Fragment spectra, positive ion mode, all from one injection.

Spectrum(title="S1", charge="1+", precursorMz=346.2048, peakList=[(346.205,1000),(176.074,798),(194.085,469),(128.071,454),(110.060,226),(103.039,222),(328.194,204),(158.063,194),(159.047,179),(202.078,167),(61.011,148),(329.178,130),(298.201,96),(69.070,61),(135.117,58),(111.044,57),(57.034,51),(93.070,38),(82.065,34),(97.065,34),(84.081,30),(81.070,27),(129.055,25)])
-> Best ion formula, uncertain: C17H32NO4S+. Estimated probability 0.87. tR 407 s.
Peaks:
- 57.034 C3H5O+
- 61.011 C2H5S+
- 69.070 C5H9+
- 82.065 C5H8N+
- 93.070 C7H9+
- 97.065 C6H9O+
- 103.039 C4H7O3+
- 110.060 C6H8NO+
- 111.044 C6H7O2+
- 128.071 C6H10NO2+
- 135.117 C10H15+
- 158.063 C7H12NOS+ (loss of C10H20O3)
- 159.047 C7H11O2S+ (loss of C10H21NO2)
- 176.074 C7H14NO2S+ (loss of C10H18O2)
- 194.085 C7H16NO3S+ (loss of C10H16O)
- 298.201 C16H28NO4+ (loss of CH4S)
- 328.194 C17H30NO3S+ (loss of H2O)
- 329.178 C17H29O4S+ (loss of NH3)
- 346.205 C17H32NO4S+ precursor

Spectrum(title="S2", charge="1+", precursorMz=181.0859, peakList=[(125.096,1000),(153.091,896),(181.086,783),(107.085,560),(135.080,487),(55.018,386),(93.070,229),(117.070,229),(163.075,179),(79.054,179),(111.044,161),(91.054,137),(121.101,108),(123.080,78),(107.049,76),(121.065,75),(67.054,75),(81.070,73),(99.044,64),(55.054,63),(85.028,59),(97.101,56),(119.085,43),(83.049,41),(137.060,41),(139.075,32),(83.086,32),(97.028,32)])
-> The ion is C10H13O3+. Estimated probability 1.00. tR 408 s.
Peaks:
- 55.018 C3H3O+ (loss of C7H10O2)
- 55.054 C4H7+ (loss of C6H6O3)
- 67.054 C5H7+ (loss of C5H6O3)
- 79.054 C6H7+ (loss of C4H6O3)
- 81.070 C6H9+ (loss of C4H4O3)
- 83.049 C5H7O+ (loss of C5H6O2)
- 85.028 C4H5O2+ (loss of C6H8O)
- 91.054 C7H7+ (loss of C3H6O3)
- 93.070 C7H9+ (loss of C3H4O3)
- 97.101 C7H13+ (loss of C3O3)
- 99.044 C5H7O2+ (loss of C5H6O)
- 107.049 C7H7O+ (loss of C3H6O2)
- 107.085 C8H11+ (loss of C2H2O3)
- 111.044 C6H7O2+ (loss of C4H6O)
- 117.070 C9H9+ (loss of CH2O2 + H2O)
- 119.085 C9H11+ (loss of CH2O3)
- 121.065 C8H9O+ (loss of C2H4O2)
- 125.096 C8H13O+ (loss of C2O2)
- 135.080 C9H11O+ (loss of CH2O2)
- 137.060 C8H9O2+ (loss of C2H4O)
- 153.091 C9H13O2+ (loss of CO)
- 163.075 C10H11O2+ (loss of H2O)
- 181.086 C10H13O3+ precursor

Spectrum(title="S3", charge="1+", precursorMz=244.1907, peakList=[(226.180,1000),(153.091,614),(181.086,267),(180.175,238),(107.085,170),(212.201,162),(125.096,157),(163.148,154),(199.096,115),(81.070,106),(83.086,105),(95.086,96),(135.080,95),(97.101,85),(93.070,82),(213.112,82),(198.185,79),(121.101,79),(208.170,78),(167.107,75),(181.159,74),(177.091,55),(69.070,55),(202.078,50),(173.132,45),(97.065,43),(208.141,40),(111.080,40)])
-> The ion is C13H26NO3+. Estimated probability 1.00. tR 409 s.
Peaks:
- 69.070 C5H9+ (loss of C8H17NO3)
- 81.070 C6H9+ (loss of C7H17NO3)
- 83.086 C6H11+ (loss of C7H15NO3)
- 93.070 C7H9+ (loss of C6H17NO3)
- 95.086 C7H11+ (loss of C6H15NO3)
- 97.065 C6H9O+ (loss of C7H17NO2)
- 97.101 C7H13+ (loss of C6H13NO3)
- 107.085 C8H11+ (loss of C5H15NO3)
- 111.080 C7H11O+ (loss of C6H15NO2)
- 125.096 C8H13O+ (loss of C5H13NO2)
- 163.148 C12H19+ (loss of CH7NO3)
- 167.107 C10H15O2+ (loss of C3H11NO)
- 173.132 C13H17+ (loss of H9NO3)
- 180.175 C12H22N+ (loss of CH2O2 + H2O)
- 181.159 C12H21O+ (loss of CH5NO2)
- 198.185 C12H24NO+ (loss of CH2O2)
- 208.170 C13H22NO+ (loss of 2 H2O)
- 226.180 C13H24NO2+ (loss of H2O)

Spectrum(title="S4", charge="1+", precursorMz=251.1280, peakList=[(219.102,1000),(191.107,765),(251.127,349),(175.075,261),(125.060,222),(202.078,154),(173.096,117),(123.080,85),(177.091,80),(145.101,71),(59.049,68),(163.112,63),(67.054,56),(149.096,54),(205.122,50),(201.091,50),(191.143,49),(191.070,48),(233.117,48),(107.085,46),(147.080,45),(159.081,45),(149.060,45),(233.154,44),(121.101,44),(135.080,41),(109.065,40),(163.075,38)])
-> The ion is C14H19O4+. Estimated probability 1.00. tR 410 s.
Peaks:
- 59.049 C3H7O+ (loss of C11H12O3)
- 67.054 C5H7+ (loss of C9H12O4)
- 107.085 C8H11+ (loss of C6H8O4)
- 125.060 C7H9O2+ (loss of C7H10O2)
- 135.080 C9H11O+ (loss of C5H8O3)
- 145.101 C11H13+ (loss of C3H6O4)
- 147.080 C10H11O+ (loss of C4H8O3)
- 149.060 C9H9O2+ (loss of C5H10O2)
- 149.096 C10H13O+ (loss of C4H6O3)
- 159.081 C11H11O+ (loss of C3H8O3)
- 163.112 C11H15O+ (loss of C3H4O3)
- 173.096 C12H13O+ (loss of C2H6O3)
- 175.075 C11H11O2+ (loss of C3H8O2)
- 177.091 C11H13O2+ (loss of C3H6O2)
- 191.070 C11H11O3+ (loss of C3H8O)
- 191.107 C12H15O2+ (loss of C2H4O2)
- 201.091 C13H13O2+ (loss of CH6O2)
- 205.122 C13H17O2+ (loss of CH2O2)
- 219.102 C13H15O3+ (loss of CH4O)
- 233.117 C14H17O3+ (loss of H2O)
- 251.127 C14H19O4+ precursor

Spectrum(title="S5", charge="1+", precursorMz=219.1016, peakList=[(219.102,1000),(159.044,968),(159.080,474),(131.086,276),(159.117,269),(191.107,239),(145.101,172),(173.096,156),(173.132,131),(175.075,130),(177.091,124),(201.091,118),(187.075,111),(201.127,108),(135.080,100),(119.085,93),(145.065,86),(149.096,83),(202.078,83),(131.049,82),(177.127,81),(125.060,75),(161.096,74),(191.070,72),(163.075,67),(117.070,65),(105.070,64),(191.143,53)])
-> The ion is C13H15O3+. Estimated probability 1.00. tR 411 s.
Peaks:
- 105.070 C8H9+ (loss of C5H6O3)
- 117.070 C9H9+ (loss of C4H6O3)
- 119.085 C9H11+ (loss of C4H4O3)
- 125.060 C7H9O2+ (loss of C6H6O)
- 131.049 C9H7O+ (loss of C4H8O2)
- 131.086 C10H11+ (loss of C3H4O3)
- 135.080 C9H11O+ (loss of C4H4O2)
- 145.065 C10H9O+ (loss of C3H6O2)
- 145.101 C11H13+ (loss of C2H2O3)
- 149.096 C10H13O+ (loss of C3H2O2)
- 159.044 C10H7O2+ (loss of C3H8O)
- 159.080 C11H11O+ (loss of C2H4O2)
- 161.096 C11H13O+ (loss of C2H2O2)
- 163.075 C10H11O2+ (loss of C3H4O)
- 173.096 C12H13O+ (loss of CH2O2)
- 175.075 C11H11O2+ (loss of C2H4O)
- 177.091 C11H13O2+ (loss of C2H2O)
- 187.075 C12H11O2+ (loss of CH4O)
- 191.070 C11H11O3+ (loss of C2H4)
- 191.107 C12H15O2+ (loss of CO)
- 201.091 C13H13O2+ (loss of H2O)
- 219.102 C13H15O3+ precursor

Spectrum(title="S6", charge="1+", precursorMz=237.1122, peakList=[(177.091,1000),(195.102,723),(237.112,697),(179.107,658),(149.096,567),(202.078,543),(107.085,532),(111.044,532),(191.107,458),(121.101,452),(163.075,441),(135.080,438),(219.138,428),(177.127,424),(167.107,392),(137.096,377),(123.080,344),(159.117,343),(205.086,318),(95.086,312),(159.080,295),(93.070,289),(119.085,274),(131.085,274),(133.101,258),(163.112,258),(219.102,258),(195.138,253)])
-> The ion is C13H17O4+. Estimated probability 0.98. tR 411 s.
Chance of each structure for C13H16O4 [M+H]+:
- CC1=CC(=O)C(C(C)(C)CC(=O)O)=C(C)C1=O, p=0.06
- COC1=C(C)C(=O)C(C)(C2=CC(=O)OC2)CC1, p=0.05
- other, p=0.89
Peaks:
- 93.070 C7H9+ (loss of C6H8O4)
- 95.086 C7H11+ (loss of C6H6O4)
- 107.085 C8H11+ (loss of C5H6O4)
- 111.044 C6H7O2+ (loss of C7H10O2)
- 119.085 C9H11+ (loss of C4H6O4)
- 131.085 C10H11+ (loss of C3H6O4)
- 133.101 C10H13+ (loss of C3H4O4)
- 135.080 C9H11O+ (loss of C4H6O3)
- 137.096 C9H13O+ (loss of C4H4O3)
- 149.096 C10H13O+ (loss of C3H4O3)
- 159.080 C11H11O+ (loss of C2H6O3)
- 159.117 C12H15+ (loss of CH2O4)
- 163.075 C10H11O2+ (loss of C3H6O2)
- 163.112 C11H15O+ (loss of C2H2O3)
- 167.107 C10H15O2+ (loss of C3H2O2)
- 177.091 C11H13O2+ (loss of C2H4O2)
- 179.107 C11H15O2+ (loss of C2H2O2)
- 191.107 C12H15O2+ (loss of CH2O2)
- 195.102 C11H15O3+ (loss of C2H2O)
- 205.086 C12H13O3+ (loss of CH4O)
- 219.102 C13H15O3+ (loss of H2O)
- 237.112 C13H17O4+ precursor

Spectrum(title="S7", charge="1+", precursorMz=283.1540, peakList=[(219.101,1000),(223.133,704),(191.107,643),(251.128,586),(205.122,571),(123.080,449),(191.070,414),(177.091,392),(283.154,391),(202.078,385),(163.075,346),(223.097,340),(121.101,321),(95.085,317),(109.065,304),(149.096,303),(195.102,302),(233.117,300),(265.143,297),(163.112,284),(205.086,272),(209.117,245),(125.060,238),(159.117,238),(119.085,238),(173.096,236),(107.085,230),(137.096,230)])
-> The ion is C15H23O5+. Estimated probability 1.00. tR 411 s.
Peaks:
- 95.085 C7H11+ (loss of C8H12O5)
- 107.085 C8H11+ (loss of C7H12O5)
- 109.065 C7H9O+ (loss of C8H14O4)
- 119.085 C9H11+ (loss of C6H12O5)
- 125.060 C7H9O2+ (loss of C8H14O3)
- 137.096 C9H13O+ (loss of C6H10O4)
- 149.096 C10H13O+ (loss of C5H10O4)
- 159.117 C12H15+ (loss of C3H8O5)
- 163.075 C10H11O2+ (loss of C5H12O3)
- 163.112 C11H15O+ (loss of C4H8O4)
- 173.096 C12H13O+ (loss of C3H10O4)
- 177.091 C11H13O2+ (loss of C4H10O3)
- 191.107 C12H15O2+ (loss of C3H8O3)
- 195.102 C11H15O3+ (loss of C4H8O2)
- 205.086 C12H13O3+ (loss of C3H10O2)
- 205.122 C13H17O2+ (loss of C2H6O3)
- 209.117 C12H17O3+ (loss of C3H6O2)
- 219.101 C13H15O3+ (loss of C2H8O2)
- 223.097 C12H15O4+ (loss of C3H8O)
- 223.133 C13H19O3+ (loss of C2H4O2)
- 233.117 C14H17O3+ (loss of CH6O2)
- 251.128 C14H19O4+ (loss of CH4O)
- 265.143 C15H21O4+ (loss of H2O)
- 283.154 C15H23O5+ precursor

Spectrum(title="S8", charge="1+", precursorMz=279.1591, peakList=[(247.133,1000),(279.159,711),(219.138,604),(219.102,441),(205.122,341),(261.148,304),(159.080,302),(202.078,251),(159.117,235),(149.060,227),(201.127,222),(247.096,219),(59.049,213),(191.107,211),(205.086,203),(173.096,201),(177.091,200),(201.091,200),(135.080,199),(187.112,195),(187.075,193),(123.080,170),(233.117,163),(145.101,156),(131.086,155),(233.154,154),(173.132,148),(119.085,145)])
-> The ion is C16H23O4+. Estimated probability 1.00. tR 412 s.
Peaks:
- 59.049 C3H7O+
- 119.085 C9H11+ (loss of C7H12O4)
- 131.086 C10H11+ (loss of C6H12O4)
- 135.080 C9H11O+ (loss of C7H12O3)
- 145.101 C11H13+ (loss of C5H10O4)
- 149.060 C9H9O2+ (loss of C7H14O2)
- 159.080 C11H11O+ (loss of C5H12O3)
- 159.117 C12H15+ (loss of C4H8O4)
- 173.096 C12H13O+ (loss of C4H10O3)
- 173.132 C13H17+ (loss of C3H6O4)
- 177.091 C11H13O2+ (loss of C5H10O2)
- 187.112 C13H15O+ (loss of C3H8O3)
- 191.107 C12H15O2+ (loss of C4H8O2)
- 201.091 C13H13O2+ (loss of C3H10O2)
- 201.127 C14H17O+ (loss of C2H6O3)
- 205.086 C12H13O3+ (loss of C4H10O)
- 205.122 C13H17O2+ (loss of C3H6O2)
- 219.102 C13H15O3+ (loss of C3H8O)
- 219.138 C14H19O2+ (loss of C2H4O2)
- 233.117 C14H17O3+ (loss of C2H6O)
- 233.154 C15H21O2+ (loss of CH2O2)
- 247.133 C15H19O3+ (loss of CH4O)
- 261.148 C16H21O3+ (loss of H2O)
- 279.159 C16H23O4+ precursor

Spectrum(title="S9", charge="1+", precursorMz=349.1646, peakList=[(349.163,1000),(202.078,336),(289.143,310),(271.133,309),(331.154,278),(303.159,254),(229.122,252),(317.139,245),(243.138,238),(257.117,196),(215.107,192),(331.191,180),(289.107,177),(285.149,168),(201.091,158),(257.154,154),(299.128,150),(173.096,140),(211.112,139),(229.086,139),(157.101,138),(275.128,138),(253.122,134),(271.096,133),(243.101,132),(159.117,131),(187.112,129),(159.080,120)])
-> The ion is C19H25O6+. Estimated probability 1.00. tR 414 s.
Peaks:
- 157.101 C12H13+ (loss of C7H12O6)
- 159.080 C11H11O+ (loss of C8H14O5)
- 159.117 C12H15+ (loss of C7H10O6)
- 173.096 C12H13O+ (loss of C7H12O5)
- 187.112 C13H15O+ (loss of C6H10O5)
- 201.091 C13H13O2+ (loss of C6H12O4)
- 211.112 C15H15O+ (loss of C4H10O5)
- 215.107 C14H15O2+ (loss of C5H10O4)
- 229.086 C14H13O3+ (loss of C5H12O3)
- 229.122 C15H17O2+ (loss of C4H8O4)
- 243.101 C15H15O3+ (loss of C4H10O3)
- 243.138 C16H19O2+ (loss of C3H6O4)
- 253.122 C17H17O2+ (loss of C2H8O4)
- 257.117 C16H17O3+ (loss of C3H8O3)
- 257.154 C17H21O2+ (loss of C2H4O4)
- 271.096 C16H15O4+ (loss of C3H10O2)
- 271.133 C17H19O3+ (loss of C2H6O3)
- 275.128 C16H19O4+ (loss of C3H6O2)
- 285.149 C18H21O3+ (loss of CH2O2 + H2O)
- 289.107 C16H17O5+ (loss of C3H8O)
- 289.143 C17H21O4+ (loss of C2H4O2)
- 299.128 C18H19O4+ (loss of CH6O2)
- 303.159 C18H23O4+ (loss of CH2O2)
- 317.139 C18H21O5+ (loss of CH4O)
- 331.154 C19H23O5+ (loss of H2O)
- 349.163 C19H25O6+ precursor

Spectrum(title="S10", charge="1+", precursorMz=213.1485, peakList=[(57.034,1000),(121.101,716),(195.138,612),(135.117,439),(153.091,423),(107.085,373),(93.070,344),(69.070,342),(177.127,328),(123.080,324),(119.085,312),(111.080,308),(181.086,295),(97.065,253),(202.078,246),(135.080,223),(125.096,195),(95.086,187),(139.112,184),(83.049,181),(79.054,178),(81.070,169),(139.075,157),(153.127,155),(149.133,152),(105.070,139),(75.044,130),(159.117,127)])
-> Likely formula C12H20O3 ([M+H]+, ion C12H21O3+). Estimated probability 0.90. tR 415 s.
Peaks:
- 57.034 C3H5O+ (loss of C9H16O2)
- 69.070 C5H9+ (loss of C7H12O3)
- 75.044 C3H7O2+ (loss of C9H14O)
- 79.054 C6H7+ (loss of C6H14O3)
- 81.070 C6H9+ (loss of C6H12O3)
- 83.049 C5H7O+ (loss of C7H14O2)
- 93.070 C7H9+ (loss of C5H12O3)
- 95.086 C7H11+ (loss of C5H10O3)
- 97.065 C6H9O+ (loss of C6H12O2)
- 105.070 C8H9+ (loss of C4H12O3)
- 107.085 C8H11+ (loss of C4H10O3)
- 111.080 C7H11O+ (loss of C5H10O2)
- 119.085 C9H11+ (loss of C3H10O3)
- 125.096 C8H13O+ (loss of C4H8O2)
- 135.080 C9H11O+ (loss of C3H10O2)
- 135.117 C10H15+ (loss of C2H6O3)
- 139.075 C8H11O2+ (loss of C4H10O)
- 139.112 C9H15O+ (loss of C3H6O2)
- 149.133 C11H17+ (loss of CH2O2 + H2O)
- 153.091 C9H13O2+ (loss of C3H8O)
- 153.127 C10H17O+ (loss of C2H4O2)
- 159.117 C12H15+ (loss of 3 H2O)
- 177.127 C12H17O+ (loss of 2 H2O)
- 195.138 C12H19O2+ (loss of H2O)

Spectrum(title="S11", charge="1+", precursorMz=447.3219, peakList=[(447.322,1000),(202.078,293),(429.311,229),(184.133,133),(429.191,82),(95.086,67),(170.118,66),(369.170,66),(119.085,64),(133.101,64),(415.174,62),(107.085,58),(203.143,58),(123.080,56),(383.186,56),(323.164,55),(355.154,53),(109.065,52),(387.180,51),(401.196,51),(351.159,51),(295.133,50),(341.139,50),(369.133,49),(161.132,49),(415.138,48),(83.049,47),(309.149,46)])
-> Best ion formula, uncertain: C26H43N2O4+. Estimated probability 0.73. tR 415 s.
Peaks:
- 83.049 C5H7O+
- 95.086 C7H11+
- 107.085 C8H11+
- 109.065 C7H9O+
- 119.085 C9H11+
- 133.101 C10H13+
- 161.132 C12H17+
- 170.118 C9H16NO2+
- 184.133 C10H18NO2+
- 203.143 C14H19O+
- 429.311 C26H41N2O3+ (loss of H2O)
- 447.322 C26H43N2O4+ precursor

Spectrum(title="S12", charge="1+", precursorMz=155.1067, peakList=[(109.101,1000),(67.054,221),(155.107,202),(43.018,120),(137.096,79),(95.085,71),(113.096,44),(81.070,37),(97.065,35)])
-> The ion is C9H15O2+. Estimated probability 1.00. tR 415 s.
Peaks:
- 43.018 C2H3O+ (loss of C7H12O)
- 67.054 C5H7+ (loss of C4H8O2)
- 95.085 C7H11+ (loss of C2H4O2)
- 109.101 C8H13+ (loss of CH2O2)
- 113.096 C7H13O+ (loss of C2H2O)
- 137.096 C9H13O+ (loss of H2O)
- 155.107 C9H15O2+ precursor

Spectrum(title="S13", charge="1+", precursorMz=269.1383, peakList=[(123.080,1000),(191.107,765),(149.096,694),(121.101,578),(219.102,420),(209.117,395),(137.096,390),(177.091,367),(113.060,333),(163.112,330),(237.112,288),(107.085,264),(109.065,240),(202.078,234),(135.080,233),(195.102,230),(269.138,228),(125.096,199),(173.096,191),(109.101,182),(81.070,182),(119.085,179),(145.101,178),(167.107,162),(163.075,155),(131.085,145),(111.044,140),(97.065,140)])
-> The ion is C14H21O5+. Estimated probability 0.99. tR 415 s.
Peaks:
- 81.070 C6H9+ (loss of C8H12O5)
- 97.065 C6H9O+ (loss of C8H12O4)
- 107.085 C8H11+ (loss of C6H10O5)
- 109.065 C7H9O+ (loss of C7H12O4)
- 109.101 C8H13+ (loss of C6H8O5)
- 111.044 C6H7O2+ (loss of C8H14O3)
- 113.060 C6H9O2+ (loss of C8H12O3)
- 119.085 C9H11+ (loss of C5H10O5)
- 125.096 C8H13O+ (loss of C6H8O4)
- 131.085 C10H11+ (loss of C4H10O5)
- 135.080 C9H11O+ (loss of C5H10O4)
- 137.096 C9H13O+ (loss of C5H8O4)
- 145.101 C11H13+ (loss of C3H8O5)
- 149.096 C10H13O+ (loss of C4H8O4)
- 163.075 C10H11O2+ (loss of C4H10O3)
- 163.112 C11H15O+ (loss of C3H6O4)
- 167.107 C10H15O2+ (loss of C4H6O3)
- 173.096 C12H13O+ (loss of C2H8O4)
- 177.091 C11H13O2+ (loss of C3H8O3)
- 191.107 C12H15O2+ (loss of C2H6O3)
- 195.102 C11H15O3+ (loss of C3H6O2)
- 209.117 C12H17O3+ (loss of C2H4O2)
- 219.102 C13H15O3+ (loss of CH6O2)
- 237.112 C13H17O4+ (loss of CH4O)
- 269.138 C14H21O5+ precursor

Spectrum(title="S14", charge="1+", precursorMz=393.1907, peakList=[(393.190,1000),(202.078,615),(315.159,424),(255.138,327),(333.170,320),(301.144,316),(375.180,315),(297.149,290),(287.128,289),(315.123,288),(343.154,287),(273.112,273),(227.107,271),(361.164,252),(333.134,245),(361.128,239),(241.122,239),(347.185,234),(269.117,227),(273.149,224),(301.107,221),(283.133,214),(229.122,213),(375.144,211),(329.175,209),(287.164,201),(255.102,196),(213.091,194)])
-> Likely formula C21H28O7 ([M+H]+, ion C21H29O7+). Estimated probability 0.75. tR 416 s.
Peaks:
- 213.091 C14H13O2+ (loss of C7H16O5)
- 227.107 C15H15O2+ (loss of C6H14O5)
- 229.122 C15H17O2+ (loss of C6H12O5)
- 241.122 C16H17O2+ (loss of C5H12O5)
- 255.138 C17H19O2+ (loss of C4H10O5)
- 273.112 C16H17O4+ (loss of C5H12O3)
- 273.149 C17H21O3+ (loss of C4H8O4)
- 283.133 C18H19O3+ (loss of C3H10O4)
- 287.128 C17H19O4+ (loss of C4H10O3)
- 287.164 C18H23O3+ (loss of C3H6O4)
- 297.149 C19H21O3+ (loss of C2H8O4)
- 301.144 C18H21O4+ (loss of C3H8O3)
- 315.123 C18H19O5+ (loss of C3H10O2)
- 315.159 C19H23O4+ (loss of C2H6O3)
- 329.175 C20H25O4+ (loss of CH2O2 + H2O)
- 333.134 C18H21O6+ (loss of C3H8O)
- 333.170 C19H25O5+ (loss of C2H4O2)
- 343.154 C20H23O5+ (loss of CH6O2)
- 347.185 C20H27O5+ (loss of CH2O2)
- 361.164 C20H25O6+ (loss of CH4O)
- 375.180 C21H27O6+ (loss of H2O)
- 393.190 C21H29O7+ precursor

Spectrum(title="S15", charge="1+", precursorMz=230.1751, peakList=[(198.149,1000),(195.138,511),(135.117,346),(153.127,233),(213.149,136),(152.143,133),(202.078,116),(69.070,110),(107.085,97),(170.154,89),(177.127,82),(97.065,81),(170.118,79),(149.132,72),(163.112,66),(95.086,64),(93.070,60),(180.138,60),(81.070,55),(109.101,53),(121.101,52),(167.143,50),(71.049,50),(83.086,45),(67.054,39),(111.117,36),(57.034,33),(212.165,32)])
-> Likely formula C12H23NO3 ([M+H]+, ion C12H24NO3+). Class: Fatty Acyls. Estimated probability 0.95. tR 416 s.
Peaks:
- 69.070 C5H9+ (loss of C7H15NO3)
- 71.049 C4H7O+ (loss of C8H17NO2)
- 81.070 C6H9+ (loss of C6H15NO3)
- 83.086 C6H11+ (loss of C6H13NO3)
- 93.070 C7H9+ (loss of C5H15NO3)
- 95.086 C7H11+ (loss of C5H13NO3)
- 97.065 C6H9O+ (loss of C6H15NO2)
- 107.085 C8H11+ (loss of C4H13NO3)
- 109.101 C8H13+ (loss of C4H11NO3)
- 135.117 C10H15+ (loss of C2H9NO3)
- 149.132 C11H17+ (loss of CH7NO3)
- 152.143 C10H18N+ (loss of C2H6O3)
- 153.127 C10H17O+ (loss of C2H7NO2)
- 163.112 C11H15O+ (loss of CH9NO2)
- 167.143 C11H19O+ (loss of CH5NO2)
- 170.118 C9H16NO2+ (loss of C3H8O)
- 170.154 C10H20NO+ (loss of C2H4O2)
- 177.127 C12H17O+ (loss of 2 H2O + NH3)
- 180.138 C11H18NO+ (loss of CH6O2)
- 195.138 C12H19O2+ (loss of H2O + NH3)
- 198.149 C11H20NO2+ (loss of CH4O)
- 213.149 C12H21O3+ (loss of NH3)

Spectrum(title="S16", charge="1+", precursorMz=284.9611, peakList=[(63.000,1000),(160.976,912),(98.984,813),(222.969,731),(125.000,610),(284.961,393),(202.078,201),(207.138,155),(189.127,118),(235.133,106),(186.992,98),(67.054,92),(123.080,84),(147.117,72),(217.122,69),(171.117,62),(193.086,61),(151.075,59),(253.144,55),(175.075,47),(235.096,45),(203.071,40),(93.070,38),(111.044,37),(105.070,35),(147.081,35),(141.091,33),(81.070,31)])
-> Formula C6H12Cl3O4P, ion [M+H]+. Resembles Tris(2-chloroethyl) phosphate (O=P(OCCCl)(OCCCl)OCCCl) but not peak for peak; possibly an isomer. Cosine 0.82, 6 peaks. tR 417 s.

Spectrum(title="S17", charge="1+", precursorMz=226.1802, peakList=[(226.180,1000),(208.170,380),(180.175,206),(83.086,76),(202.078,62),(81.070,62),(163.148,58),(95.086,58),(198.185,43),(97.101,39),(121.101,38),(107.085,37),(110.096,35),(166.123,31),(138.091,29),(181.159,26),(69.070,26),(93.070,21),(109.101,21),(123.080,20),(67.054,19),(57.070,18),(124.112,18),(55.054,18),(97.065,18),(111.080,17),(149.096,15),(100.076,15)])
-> The ion is C13H24NO2+. Estimated probability 0.99. tR 417 s.
Peaks:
- 55.054 C4H7+ (loss of C9H17NO2)
- 57.070 C4H9+ (loss of C9H15NO2)
- 67.054 C5H7+ (loss of C8H17NO2)
- 69.070 C5H9+ (loss of C8H15NO2)
- 81.070 C6H9+ (loss of C7H15NO2)
- 83.086 C6H11+ (loss of C7H13NO2)
- 93.070 C7H9+ (loss of C6H15NO2)
- 95.086 C7H11+ (loss of C6H13NO2)
- 97.065 C6H9O+ (loss of C7H15NO)
- 97.101 C7H13+ (loss of C6H11NO2)
- 107.085 C8H11+ (loss of C5H13NO2)
- 109.101 C8H13+ (loss of C5H11NO2)
- 110.096 C7H12N+ (loss of C6H12O2)
- 111.080 C7H11O+ (loss of C6H13NO)
- 124.112 C8H14N+ (loss of C5H10O2)
- 138.091 C8H12NO+ (loss of C5H12O)
- 149.096 C10H13O+ (loss of C3H11NO)
- 163.148 C12H19+ (loss of CH5NO2)
- 166.123 C10H16NO+ (loss of C3H8O)
- 180.175 C12H22N+ (loss of CH2O2)
- 181.159 C12H21O+ (loss of CH3NO)
- 198.185 C12H24NO+ (loss of CO)
- 208.170 C13H22NO+ (loss of H2O)
- 226.180 C13H24NO2+ precursor

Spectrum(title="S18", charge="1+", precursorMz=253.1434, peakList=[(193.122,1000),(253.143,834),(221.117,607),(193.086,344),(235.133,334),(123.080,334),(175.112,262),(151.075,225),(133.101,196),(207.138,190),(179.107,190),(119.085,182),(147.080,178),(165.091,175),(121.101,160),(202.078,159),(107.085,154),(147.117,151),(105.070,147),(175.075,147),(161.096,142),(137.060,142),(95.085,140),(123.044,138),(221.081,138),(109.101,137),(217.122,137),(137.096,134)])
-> Likely formula C14H20O4 ([M+H]+, ion C14H21O4+). Estimated probability 0.77. tR 418 s.
Peaks:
- 95.085 C7H11+ (loss of C7H10O4)
- 105.070 C8H9+ (loss of C6H12O4)
- 107.085 C8H11+ (loss of C6H10O4)
- 109.101 C8H13+ (loss of C6H8O4)
- 119.085 C9H11+ (loss of C5H10O4)
- 123.044 C7H7O2+ (loss of C7H14O2)
- 133.101 C10H13+ (loss of C4H8O4)
- 137.060 C8H9O2+ (loss of C6H12O2)
- 137.096 C9H13O+ (loss of C5H8O3)
- 147.080 C10H11O+ (loss of C4H10O3)
- 147.117 C11H15+ (loss of C3H6O4)
- 151.075 C9H11O2+ (loss of C5H10O2)
- 161.096 C11H13O+ (loss of C3H8O3)
- 165.091 C10H13O2+ (loss of C4H8O2)
- 175.075 C11H11O2+ (loss of C3H10O2)
- 175.112 C12H15O+ (loss of C2H6O3)
- 179.107 C11H15O2+ (loss of C3H6O2)
- 193.086 C11H13O3+ (loss of C3H8O)
- 193.122 C12H17O2+ (loss of C2H4O2)
- 207.138 C13H19O2+ (loss of CH2O2)
- 217.122 C14H17O2+ (loss of 2 H2O)
- 221.117 C13H17O3+ (loss of CH4O)
- 235.133 C14H19O3+ (loss of H2O)
- 253.143 C14H21O4+ precursor

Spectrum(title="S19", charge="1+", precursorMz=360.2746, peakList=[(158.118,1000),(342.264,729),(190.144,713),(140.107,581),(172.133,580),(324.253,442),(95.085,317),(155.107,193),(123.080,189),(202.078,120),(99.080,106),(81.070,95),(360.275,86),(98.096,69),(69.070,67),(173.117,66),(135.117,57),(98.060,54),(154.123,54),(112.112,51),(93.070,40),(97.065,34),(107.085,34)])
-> Likely formula C19H37NO5 ([M+H]+, ion C19H38NO5+). Estimated probability 0.98. tR 419 s.
Peaks:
- 69.070 C5H9+
- 81.070 C6H9+
- 93.070 C7H9+
- 95.085 C7H11+
- 98.060 C5H8NO+
- 98.096 C6H12N+
- 99.080 C6H11O+
- 112.112 C7H14N+
- 135.117 C10H15+
- 140.107 C8H14NO+
- 154.123 C9H16NO+
- 155.107 C9H15O2+
- 158.118 C8H16NO2+
- 172.133 C9H18NO2+ (loss of C10H20O3)
- 173.117 C9H17O3+ (loss of C10H21NO2)
- 190.144 C9H20NO3+ (loss of C10H18O2)
- 324.253 C19H34NO3+ (loss of 2 H2O)
- 342.264 C19H36NO4+ (loss of H2O)
- 360.275 C19H38NO5+ precursor

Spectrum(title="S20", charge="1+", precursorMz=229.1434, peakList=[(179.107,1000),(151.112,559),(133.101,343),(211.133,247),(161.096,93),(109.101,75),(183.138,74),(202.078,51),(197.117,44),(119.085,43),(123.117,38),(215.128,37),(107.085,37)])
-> Likely formula C12H20O4 ([M+H]+, ion C12H21O4+). Estimated probability 0.99. tR 420 s.
Peaks:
- 109.101 C8H13+ (loss of C4H8O4)
- 119.085 C9H11+ (loss of C3H10O4)
- 133.101 C10H13+ (loss of C2H8O4)
- 151.112 C10H15O+ (loss of C2H6O3)
- 161.096 C11H13O+ (loss of CH8O3)
- 179.107 C11H15O2+ (loss of CH6O2)
- 183.138 C11H19O2+ (loss of CH2O2)
- 197.117 C11H17O3+ (loss of CH4O)
- 211.133 C12H19O3+ (loss of H2O)

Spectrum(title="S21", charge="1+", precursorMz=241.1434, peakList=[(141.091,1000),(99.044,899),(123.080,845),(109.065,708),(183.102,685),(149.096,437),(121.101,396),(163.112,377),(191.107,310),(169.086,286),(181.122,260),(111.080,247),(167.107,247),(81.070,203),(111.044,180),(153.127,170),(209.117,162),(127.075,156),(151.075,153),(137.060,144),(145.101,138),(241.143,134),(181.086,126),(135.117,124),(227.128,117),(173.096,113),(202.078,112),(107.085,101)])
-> The ion is C13H21O4+. Estimated probability 1.00. tR 421 s.
Peaks:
- 81.070 C6H9+ (loss of C7H12O4)
- 99.044 C5H7O2+ (loss of C8H14O2)
- 107.085 C8H11+ (loss of C5H10O4)
- 109.065 C7H9O+ (loss of C6H12O3)
- 111.044 C6H7O2+ (loss of C7H14O2)
- 111.080 C7H11O+ (loss of C6H10O3)
- 127.075 C7H11O2+ (loss of C6H10O2)
- 135.117 C10H15+ (loss of C3H6O4)
- 137.060 C8H9O2+ (loss of C5H12O2)
- 141.091 C8H13O2+ (loss of C5H8O2)
- 145.101 C11H13+ (loss of C2H8O4)
- 149.096 C10H13O+ (loss of C3H8O3)
- 151.075 C9H11O2+ (loss of C4H10O2)
- 153.127 C10H17O+ (loss of C3H4O3)
- 163.112 C11H15O+ (loss of C2H6O3)
- 167.107 C10H15O2+ (loss of C3H6O2)
- 169.086 C9H13O3+ (loss of C4H8O)
- 173.096 C12H13O+ (loss of CH8O3)
- 181.086 C10H13O3+ (loss of C3H8O)
- 181.122 C11H17O2+ (loss of C2H4O2)
- 183.102 C10H15O3+ (loss of C3H6O)
- 191.107 C12H15O2+ (loss of CH6O2)
- 209.117 C12H17O3+ (loss of CH4O)
- 227.128 C12H19O4+ (loss of CH2)
- 241.143 C13H21O4+ precursor

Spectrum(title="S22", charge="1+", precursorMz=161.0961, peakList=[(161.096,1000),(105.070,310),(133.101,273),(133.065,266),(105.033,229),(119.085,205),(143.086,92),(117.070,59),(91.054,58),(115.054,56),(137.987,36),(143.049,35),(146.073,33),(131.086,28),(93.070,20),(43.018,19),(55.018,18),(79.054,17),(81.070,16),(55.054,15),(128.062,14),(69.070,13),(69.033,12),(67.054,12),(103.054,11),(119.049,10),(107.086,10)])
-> The ion is C11H13O+. Estimated probability 1.00. tR 422 s.
Peaks:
- 43.018 C2H3O+ (loss of C9H10)
- 55.018 C3H3O+ (loss of C8H10)
- 55.054 C4H7+ (loss of C7H6O)
- 69.070 C5H9+ (loss of C6H4O)
- 79.054 C6H7+ (loss of C5H6O)
- 81.070 C6H9+ (loss of C5H4O)
- 91.054 C7H7+ (loss of C4H6O)
- 93.070 C7H9+ (loss of C4H4O)
- 105.033 C7H5O+ (loss of C4H8)
- 105.070 C8H9+ (loss of C3H4O)
- 115.054 C9H7+ (loss of C2H6O)
- 117.070 C9H9+ (loss of C2H4O)
- 119.085 C9H11+ (loss of C2H2O)
- 131.086 C10H11+ (loss of CH2O)
- 133.065 C9H9O+ (loss of C2H4)
- 133.101 C10H13+ (loss of CO)
- 143.086 C11H11+ (loss of H2O)
- 146.073 C10H10O+•
- 161.096 C11H13O+ precursor

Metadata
Instrument: Orbitrap Exploris 120
Preparation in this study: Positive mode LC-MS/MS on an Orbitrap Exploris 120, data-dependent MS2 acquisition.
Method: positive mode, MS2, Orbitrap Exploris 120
Material: algal extract mixed with marine dissolved organic matter
Project: DOM Interlab LCMS Study - Lab 19
MassIVE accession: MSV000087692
